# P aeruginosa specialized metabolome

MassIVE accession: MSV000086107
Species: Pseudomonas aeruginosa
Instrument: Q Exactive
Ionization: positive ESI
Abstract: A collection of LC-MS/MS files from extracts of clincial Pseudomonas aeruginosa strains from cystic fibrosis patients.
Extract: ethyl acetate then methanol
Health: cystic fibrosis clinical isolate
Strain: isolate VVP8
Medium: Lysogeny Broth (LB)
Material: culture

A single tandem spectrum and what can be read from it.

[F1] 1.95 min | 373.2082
373.2072:100[precursor] 112.1120:86[C7H14N+] 86.0964:71[C5H12N+] 157.1335:58[C8H17N2O+] 268.1653:54[C13H22N3O3+] 127.0863:30[C6H11N2O+] 70.0652:28[C4H8N+] 56.0497:25[C3H6N+] 110.0601:24[C6H8NO+] 84.0445:17[C4H6NO+] 240.1704:15[C12H22N3O2+] 69.0700:12[C5H9+] 84.0809:12[C5H10N+] 243.0980:11[C10H15N2O5+] 132.0658:11[C5H10NO3+] 208.0966:10[C11H14NO3+] 82.0650:9[C5H8N+] 260.1234:9[C10H18N3O5+] 356.1820:9[C16H26N3O6+] 355.1967:8[C16H27N4O5+] 101.0709:7[C4H9N2O+] 130.0860:7[C6H12NO2+] 147.0764:6[C5H11N2O3+] 227.1402:6 129.1022:5[C6H13N2O+] 199.1437:5[C10H19N2O2+] 147.1126:5[C6H15N2O2+] 130.0500:4[C5H8NO3+] 225.1240:4[C11H17N2O3+] 140.1068:4[C8H14NO+] 305.1120:4 72.0808:4[C4H10N+] 66.0295:3 63.9871:3

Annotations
F1 (373.2082): Ion C16H29N4O6+, likely [M+H]+ of C16H28N4O6; structure open.
